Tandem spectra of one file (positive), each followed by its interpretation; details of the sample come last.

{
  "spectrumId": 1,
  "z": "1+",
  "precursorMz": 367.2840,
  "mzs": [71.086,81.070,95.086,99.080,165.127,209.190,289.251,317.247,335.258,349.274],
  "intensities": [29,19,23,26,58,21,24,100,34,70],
  "label": ["C5H11+","C6H9+","C7H11+","C6H11O+","C11H17O+","C14H25O+","C20H33O+ loss of C2H6O3","C21H33O2+ loss of CH6O2","C21H35O3+ loss of CH4O","C22H37O3+ loss of H2O"]
}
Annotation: Composition C22H39O4+; not identified further. tR 7.8 min.

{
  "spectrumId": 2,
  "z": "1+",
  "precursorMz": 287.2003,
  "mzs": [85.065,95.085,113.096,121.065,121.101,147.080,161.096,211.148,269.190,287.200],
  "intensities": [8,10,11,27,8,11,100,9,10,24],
  "label": ["C5H9O+","C7H11+","C7H13O+","C8H9O+","C9H13+","C10H11O+","C11H13O+","C16H19+ loss of C3H8O2","C19H25O+ loss of H2O","precursor"]
}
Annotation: Composition C19H27O2+; not identified further. tR 7.1 min.

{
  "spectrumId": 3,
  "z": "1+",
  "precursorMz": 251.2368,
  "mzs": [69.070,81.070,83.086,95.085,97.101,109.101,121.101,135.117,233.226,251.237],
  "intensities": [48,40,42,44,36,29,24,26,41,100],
  "label": ["C5H9+","C6H9+","C6H11+","C7H11+","C7H13+","C8H13+","C9H13+","C10H15+","C17H29+ loss of H2O","precursor"]
}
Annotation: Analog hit: FA 18:1 | [M+H-H2O]+ | delta -14.0157 | -CH2. That gives C17H31O+. tR 8.0 min.

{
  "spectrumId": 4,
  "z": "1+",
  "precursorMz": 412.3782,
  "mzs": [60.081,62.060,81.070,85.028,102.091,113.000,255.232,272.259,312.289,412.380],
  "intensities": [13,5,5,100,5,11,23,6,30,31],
  "label": ["C3H10N+","C2H8NO+","C6H9+","C4H5O2+","C5H12NO+","","C16H31O2+","C16H34NO2+","C19H38NO2+","precursor"]
}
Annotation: Composition C25H50NO3+; not identified further. Likely class: Fatty Acyls. tR 6.9 min.
Chance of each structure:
CCCCCCCCC=CCCCCCCCCOC(=O)CC(O)C[N+](C)(C)C as [M]+: 0.06
CCCCCCC=CCCCCCCCCCCOC(CC(=O)[O-])C[N+](C)(C)C as [M+H]+: 0.04
not listed: 0.90

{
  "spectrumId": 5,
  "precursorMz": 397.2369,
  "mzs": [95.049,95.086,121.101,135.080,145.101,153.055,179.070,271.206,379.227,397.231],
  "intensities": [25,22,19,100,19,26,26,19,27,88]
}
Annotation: No confident match or formula. tR 7.4 min.

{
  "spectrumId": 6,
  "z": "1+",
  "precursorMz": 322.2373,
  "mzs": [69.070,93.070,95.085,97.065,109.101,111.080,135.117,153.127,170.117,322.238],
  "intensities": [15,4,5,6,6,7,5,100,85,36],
  "label": ["C5H9+","C7H9+","C7H11+","C6H9O+","C8H13+","C7H11O+","C10H15+","C10H17O+","C9H16NO2+","precursor"]
}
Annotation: Composition C19H32NO3+; not identified further. tR 7.2 min.

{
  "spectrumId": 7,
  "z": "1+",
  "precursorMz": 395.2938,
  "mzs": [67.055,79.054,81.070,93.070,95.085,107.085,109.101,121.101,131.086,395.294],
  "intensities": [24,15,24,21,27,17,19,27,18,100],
  "label": ["C5H7+","C6H7+","C6H9+","C7H9+","C7H11+","C8H11+","C8H13+","C9H13+","C10H11+","precursor"]
}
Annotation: Composition C27H39O2+; not identified further. tR 8.0 min.

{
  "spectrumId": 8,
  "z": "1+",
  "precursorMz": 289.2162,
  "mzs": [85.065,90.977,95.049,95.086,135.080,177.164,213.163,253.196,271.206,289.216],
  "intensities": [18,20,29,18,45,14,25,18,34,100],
  "label": ["C5H9O+","","C6H7O+","C7H11+","C9H11O+","C13H21+","C16H21+ loss of C3H8O2","C19H25+ loss of 2 H2O","C19H27O+ loss of H2O","precursor"]
}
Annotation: Composition C19H29O2+; not identified further. tR 7.4 min.

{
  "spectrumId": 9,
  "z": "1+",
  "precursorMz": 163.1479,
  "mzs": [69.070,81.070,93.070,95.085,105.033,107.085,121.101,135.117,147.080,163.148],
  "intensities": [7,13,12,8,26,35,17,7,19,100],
  "label": ["C5H9+ loss of C7H10","C6H9+ loss of C6H10","C7H9+ loss of C5H10","C7H11+ loss of C5H8","","C8H11+ loss of C4H8","C9H13+ loss of C3H6","C10H15+ loss of C2H4","","precursor"]
}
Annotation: Composition C12H19+; not identified further. tR 7.9 min.

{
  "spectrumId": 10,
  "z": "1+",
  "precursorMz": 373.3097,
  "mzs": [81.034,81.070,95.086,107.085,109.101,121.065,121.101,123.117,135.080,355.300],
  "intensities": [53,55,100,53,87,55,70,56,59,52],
  "label": ["C5H5O+","C6H9+","C7H11+","C8H11+","C8H13+","C8H9O+","C9H13+","C9H15+","C9H11O+","C25H39O+ loss of H2O"]
}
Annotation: Composition C25H41O2+; not identified further. Likely class: Prenol lipids. tR 6.8 min.

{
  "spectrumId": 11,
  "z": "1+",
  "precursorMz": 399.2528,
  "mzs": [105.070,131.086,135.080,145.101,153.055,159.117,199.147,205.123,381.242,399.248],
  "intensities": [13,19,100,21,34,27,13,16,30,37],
  "label": ["C8H9+","C10H11+","C9H11O+","C11H13+","C8H9O3+","C12H15+","C15H19+","C13H17O2+","C25H33O3+ loss of H2O",""]
}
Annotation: Ion C25H35O4+, likely [M+H]+ of C25H34O4; structure open. tR 7.6 min.
Chance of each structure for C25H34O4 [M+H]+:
CC(=CCCc1ccoc1)CCC=C(C)CCCC(C)=Cc1oc(O)c(C)c1O: 0.30
not listed: 0.70

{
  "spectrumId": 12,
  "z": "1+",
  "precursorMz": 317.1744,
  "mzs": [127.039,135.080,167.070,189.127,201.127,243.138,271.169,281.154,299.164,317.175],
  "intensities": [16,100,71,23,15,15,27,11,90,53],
  "label": ["C6H7O3+","C9H11O+","C9H11O3+","C13H17O+","C14H17O+","C16H19O2+ loss of C3H6O2","C18H23O2+ loss of CH2O2","C19H21O2+ loss of 2 H2O","C19H23O3+ loss of H2O","precursor"]
}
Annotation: Composition C19H25O4+; not identified further. tR 7.3 min.

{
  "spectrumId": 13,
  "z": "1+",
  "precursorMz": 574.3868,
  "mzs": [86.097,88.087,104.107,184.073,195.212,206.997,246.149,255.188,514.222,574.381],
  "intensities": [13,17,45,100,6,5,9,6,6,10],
  "label": ["C5H12N+","","C5H14NO+","C5H15NO4P+","","","C15H20NO2+","","","precursor"]
}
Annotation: [M+H]+ of LPC 22:3, C30H56NO7P (rule-based lipid annotation). tR 6.9 min.

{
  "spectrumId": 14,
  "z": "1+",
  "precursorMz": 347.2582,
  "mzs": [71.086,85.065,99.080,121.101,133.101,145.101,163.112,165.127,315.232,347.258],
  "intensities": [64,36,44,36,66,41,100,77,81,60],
  "label": ["C5H11+","C5H9O+","C6H11O+","C9H13+","C10H13+","C11H13+","C11H15O+","C11H17O+","C21H31O2+ loss of CH4O","precursor"]
}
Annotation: Composition C22H35O3+; not identified further. tR 7.4 min.

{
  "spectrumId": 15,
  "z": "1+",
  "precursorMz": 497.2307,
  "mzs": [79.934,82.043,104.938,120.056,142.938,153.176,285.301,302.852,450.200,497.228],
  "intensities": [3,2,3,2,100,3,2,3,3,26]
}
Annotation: Unknown. tR 7.6 min.

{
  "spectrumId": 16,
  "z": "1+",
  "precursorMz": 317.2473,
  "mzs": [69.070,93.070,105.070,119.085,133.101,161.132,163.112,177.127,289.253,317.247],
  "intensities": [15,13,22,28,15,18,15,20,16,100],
  "label": ["C5H9+","C7H9+","C8H9+","C9H11+","C10H13+","C12H17+","C11H15O+","C12H17O+","C20H33O+ loss of CO","precursor"]
}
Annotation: Composition C21H33O2+; not identified further. tR 6.8 min.

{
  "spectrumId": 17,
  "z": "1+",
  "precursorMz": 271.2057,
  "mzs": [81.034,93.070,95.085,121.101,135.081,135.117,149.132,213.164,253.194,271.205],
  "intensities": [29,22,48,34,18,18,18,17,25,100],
  "label": ["C5H5O+","C7H9+","C7H11+","C9H13+","C9H11O+","C10H15+","C11H17+","C16H21+ loss of C3H6O","C19H25+ loss of H2O","precursor"]
}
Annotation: Composition C19H27O+; not identified further. tR 7.4 min.

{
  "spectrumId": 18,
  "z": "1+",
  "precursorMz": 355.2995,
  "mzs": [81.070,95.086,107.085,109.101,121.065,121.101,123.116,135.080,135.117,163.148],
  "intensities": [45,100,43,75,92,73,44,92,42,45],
  "label": ["C6H9+","C7H11+","C8H11+","C8H13+","C8H9O+","C9H13+","C9H15+","C9H11O+","C10H15+","C12H19+"]
}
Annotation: Composition C25H39O+; not identified further. Likely class: Prenol lipids. tR 7.1 min.
Chance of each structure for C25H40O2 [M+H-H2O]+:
CC1(C)CCCC2(C)C1CCC1(C)C(CCc3ccoc3)C(CO)CCC12: 0.13
3,7,11,15,19-pentamethylicosa-2,6,10,14,18-pentaenoic acid, CC(C)=CCCC(C)=CCCC(C)=CCCC(C)=CCCC(C)=CC(=O)O: 0.06
CC1=CCCC2C1(C)CCC(C)C2(C)CCC(CO)CCCc1ccoc1: 0.04
CC(=CCCC(CO)CCCc1ccoc1)CCC1C(C)=CCCC1(C)C: 0.03
not listed: 0.74

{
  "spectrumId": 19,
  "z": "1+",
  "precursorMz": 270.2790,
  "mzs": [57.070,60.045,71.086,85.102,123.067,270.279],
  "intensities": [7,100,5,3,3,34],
  "label": ["C4H9+","C2H6NO+","C5H11+","","","precursor"]
}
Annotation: Ion C17H36NO+, likely [M+H]+ of C17H35NO; structure open. tR 7.6 min.
Chance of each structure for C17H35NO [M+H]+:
N-pentadecylacetamide, CCCCCCCCCCCCCCCNC(C)=O: 0.08
Capsi-amide, CC(=O)NCCCCCCCCCCCCC(C)C: 0.04
not listed: 0.88

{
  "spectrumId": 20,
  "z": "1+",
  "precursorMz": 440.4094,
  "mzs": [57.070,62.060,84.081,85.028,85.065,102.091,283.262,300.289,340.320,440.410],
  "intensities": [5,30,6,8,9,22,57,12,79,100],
  "label": ["C4H9+","C2H8NO+","C5H10N+","C4H5O2+","C5H9O+","C5H12NO+","C18H35O2+","C18H38NO2+","C21H42NO2+","precursor"]
}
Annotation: Ion C27H54NO3+, likely [M+H]+ of C27H53NO3; structure open. Likely class: Fatty Acyls. tR 7.5 min.
Chance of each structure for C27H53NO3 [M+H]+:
CCCCCCCCCCCCCCCC(=O)OCCN1C(C)(C)CC(O)CC1(C)C (in silico): 0.20
not listed: 0.80

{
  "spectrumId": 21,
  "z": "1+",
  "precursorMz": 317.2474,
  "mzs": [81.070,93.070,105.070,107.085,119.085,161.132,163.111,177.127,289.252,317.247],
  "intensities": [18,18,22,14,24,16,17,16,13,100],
  "label": ["C6H9+","C7H9+","C8H9+","C8H11+","C9H11+","C12H17+","C11H15O+","C12H17O+","C20H33O+ loss of CO","precursor"]
}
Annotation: Composition C21H33O2+; not identified further. tR 7.8 min.

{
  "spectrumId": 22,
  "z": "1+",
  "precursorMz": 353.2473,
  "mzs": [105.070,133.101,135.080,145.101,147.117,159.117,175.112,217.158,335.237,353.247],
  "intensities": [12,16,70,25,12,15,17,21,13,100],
  "label": ["C8H9+","C10H13+","C9H11O+","C11H13+","C11H15+","C12H15+","C12H15O+","C15H21O+","C24H31O+ loss of H2O","precursor"]
}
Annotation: Composition C24H33O2+; not identified further. tR 7.2 min.

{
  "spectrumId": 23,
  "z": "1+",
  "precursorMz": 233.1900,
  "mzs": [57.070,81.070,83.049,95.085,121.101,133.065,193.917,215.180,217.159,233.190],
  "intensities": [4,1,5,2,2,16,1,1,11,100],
  "label": ["C4H9+","C6H9+","C5H7O+","C7H11+","C9H13+","C9H9O+","","C16H23+ loss of H2O","C15H21O+ loss of CH4","precursor"]
}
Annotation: Composition C16H25O+; not identified further. tR 6.9 min.

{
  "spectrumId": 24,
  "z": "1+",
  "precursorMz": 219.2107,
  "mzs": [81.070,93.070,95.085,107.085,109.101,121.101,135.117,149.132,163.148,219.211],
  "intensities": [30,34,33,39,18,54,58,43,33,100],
  "label": ["C6H9+","C7H9+","C7H11+","C8H11+","C8H13+","C9H13+ loss of C7H14","C10H15+ loss of C6H12","C11H17+ loss of C5H10","C12H19+ loss of C4H8","precursor"]
}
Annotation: Composition C16H27+; not identified further. tR 7.7 min.

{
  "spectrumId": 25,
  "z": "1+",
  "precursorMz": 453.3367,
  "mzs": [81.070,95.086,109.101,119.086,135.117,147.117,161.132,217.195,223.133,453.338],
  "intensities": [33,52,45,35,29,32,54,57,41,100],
  "label": ["C6H9+","C7H11+","C8H13+","C9H11+","C10H15+","C11H15+","C12H17+","C16H25+","C13H19O3+","precursor"]
}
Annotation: Composition C30H45O3+; not identified further. tR 7.6 min.

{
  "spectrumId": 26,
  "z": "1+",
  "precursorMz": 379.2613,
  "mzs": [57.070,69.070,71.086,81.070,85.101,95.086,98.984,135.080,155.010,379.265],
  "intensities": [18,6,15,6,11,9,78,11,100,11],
  "label": ["C4H9+","C5H9+","C5H11+","C6H9+","C6H13+","C7H11+","H4O4P+","C9H11O+","C3H8O5P+","precursor"]
}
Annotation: Ion C19H40O5P+, likely [M+H]+ of C19H39O5P; structure open. tR 7.0 min.

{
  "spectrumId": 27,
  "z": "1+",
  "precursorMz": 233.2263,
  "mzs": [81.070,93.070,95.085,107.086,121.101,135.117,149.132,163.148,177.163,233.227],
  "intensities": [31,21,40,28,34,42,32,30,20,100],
  "label": ["C6H9+","C7H9+","C7H11+","C8H11+","C9H13+","C10H15+ loss of C7H14","C11H17+ loss of C6H12","C12H19+ loss of C5H10","C13H21+ loss of C4H8","precursor"]
}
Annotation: Composition C17H29+; not identified further. tR 8.0 min.

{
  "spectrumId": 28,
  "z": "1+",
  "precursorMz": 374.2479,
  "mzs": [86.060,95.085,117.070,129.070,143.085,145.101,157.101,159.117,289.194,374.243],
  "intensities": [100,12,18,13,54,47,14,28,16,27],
  "label": ["C4H8NO+","C7H11+","C9H9+","C10H9+","C11H11+","C11H13+","C12H13+","C12H15+","C22H25+ loss of C4H7NO",""]
}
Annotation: Composition C26H32NO+; not identified further. tR 7.1 min.

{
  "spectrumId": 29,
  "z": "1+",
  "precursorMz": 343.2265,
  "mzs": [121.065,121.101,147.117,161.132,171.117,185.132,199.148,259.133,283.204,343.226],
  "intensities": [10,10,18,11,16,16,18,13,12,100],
  "label": ["C8H9O+","C9H13+","C11H15+","C12H17+","C13H15+","C14H17+","C15H19+","C16H19O3+ loss of C6H12","","precursor"]
}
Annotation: Composition C22H31O3+; not identified further. tR 7.1 min.

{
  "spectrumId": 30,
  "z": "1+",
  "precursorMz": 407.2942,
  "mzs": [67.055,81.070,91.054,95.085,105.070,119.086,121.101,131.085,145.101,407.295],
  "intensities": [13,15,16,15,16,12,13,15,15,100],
  "label": ["C5H7+","C6H9+","C7H7+","C7H11+","C8H9+","C9H11+","C9H13+","C10H11+","C11H13+","precursor"]
}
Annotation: Composition C28H39O2+; not identified further. tR 6.8 min.

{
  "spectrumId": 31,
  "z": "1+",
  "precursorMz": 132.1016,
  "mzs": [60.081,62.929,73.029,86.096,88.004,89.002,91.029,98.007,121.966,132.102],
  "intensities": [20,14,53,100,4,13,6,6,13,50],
  "label": ["C3H10N+ loss of C3H4O2","","C3H5O2+ loss of C3H9N","C5H12N+ loss of CH2O2","","","","","","precursor"]
}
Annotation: Ion C6H14NO2+, likely [M+H]+ of C6H13NO2; structure open. Likely class: Carboxylic acids and derivatives. tR 7.5 min.
Chance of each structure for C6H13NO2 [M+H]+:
Leucine, CC(C)CC(N)C(=O)O: 0.21
not listed: 0.79

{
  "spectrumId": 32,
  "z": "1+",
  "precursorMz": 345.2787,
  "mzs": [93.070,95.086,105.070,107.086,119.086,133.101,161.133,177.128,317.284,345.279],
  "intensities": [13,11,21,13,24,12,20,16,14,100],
  "label": ["C7H9+","C7H11+","C8H9+","C8H11+","C9H11+","C10H13+","C12H17+","C12H17O+","C22H37O+ loss of CO","precursor"]
}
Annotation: Composition C23H37O2+; not identified further. tR 7.4 min.

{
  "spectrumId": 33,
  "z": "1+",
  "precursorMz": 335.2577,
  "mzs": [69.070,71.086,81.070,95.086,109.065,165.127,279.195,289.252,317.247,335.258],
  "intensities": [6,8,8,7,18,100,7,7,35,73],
  "label": ["C5H9+","C5H11+","C6H9+","C7H11+","C7H9O+","C11H17O+","C17H27O3+ loss of C4H8","C20H33O+ loss of CH2O2","C21H33O2+ loss of H2O","precursor"]
}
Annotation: Composition C21H35O3+; not identified further. tR 6.8 min.

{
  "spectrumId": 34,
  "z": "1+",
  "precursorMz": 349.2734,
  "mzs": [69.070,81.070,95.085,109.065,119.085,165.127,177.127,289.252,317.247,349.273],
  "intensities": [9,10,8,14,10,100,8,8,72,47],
  "label": ["C5H9+","C6H9+","C7H11+","C7H9O+","C9H11+","C11H17O+","C12H17O+","C20H33O+ loss of C2H4O2","C21H33O2+ loss of CH4O","precursor"]
}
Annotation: Composition C22H37O3+; not identified further. tR 7.7 min.

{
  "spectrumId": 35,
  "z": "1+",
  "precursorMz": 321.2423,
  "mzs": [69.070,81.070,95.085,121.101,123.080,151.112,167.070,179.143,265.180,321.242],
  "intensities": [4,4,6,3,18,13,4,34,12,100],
  "label": ["C5H9+","C6H9+","C7H11+","C9H13+","C8H11O+","C10H15O+","C9H11O3+","C12H19O+","C16H25O3+ loss of C4H8","precursor"]
}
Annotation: Composition C20H33O3+; not identified further. tR 7.4 min.

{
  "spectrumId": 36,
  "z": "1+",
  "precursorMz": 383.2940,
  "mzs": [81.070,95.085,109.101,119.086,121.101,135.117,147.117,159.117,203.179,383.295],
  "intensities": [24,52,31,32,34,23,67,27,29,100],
  "label": ["C6H9+","C7H11+","C8H13+","C9H11+","C9H13+","C10H15+","C11H15+","C12H15+","C15H23+","precursor"]
}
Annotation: Composition C26H39O2+; not identified further. tR 7.2 min.

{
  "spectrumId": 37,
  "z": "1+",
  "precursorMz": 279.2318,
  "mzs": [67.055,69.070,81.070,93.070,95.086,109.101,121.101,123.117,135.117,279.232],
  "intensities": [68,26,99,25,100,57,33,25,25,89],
  "label": ["C5H7+","C5H9+","C6H9+","C7H9+","C7H11+","C8H13+","C9H13+","C9H15+","C10H15+","precursor"]
}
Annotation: Composition C18H31O2+; not identified further. tR 6.8 min.

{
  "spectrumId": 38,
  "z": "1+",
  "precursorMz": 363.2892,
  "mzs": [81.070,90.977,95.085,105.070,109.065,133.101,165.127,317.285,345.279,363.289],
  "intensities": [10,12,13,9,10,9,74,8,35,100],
  "label": ["C6H9+","","C7H11+","C8H9+","C7H9O+","C10H13+","C11H17O+","C22H37O+ loss of CH2O2","C23H37O2+ loss of H2O","precursor"]
}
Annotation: Composition C23H39O3+; not identified further. tR 7.4 min.

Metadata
Source given for the study: environmental samples
Instrument: Q Exactive
Study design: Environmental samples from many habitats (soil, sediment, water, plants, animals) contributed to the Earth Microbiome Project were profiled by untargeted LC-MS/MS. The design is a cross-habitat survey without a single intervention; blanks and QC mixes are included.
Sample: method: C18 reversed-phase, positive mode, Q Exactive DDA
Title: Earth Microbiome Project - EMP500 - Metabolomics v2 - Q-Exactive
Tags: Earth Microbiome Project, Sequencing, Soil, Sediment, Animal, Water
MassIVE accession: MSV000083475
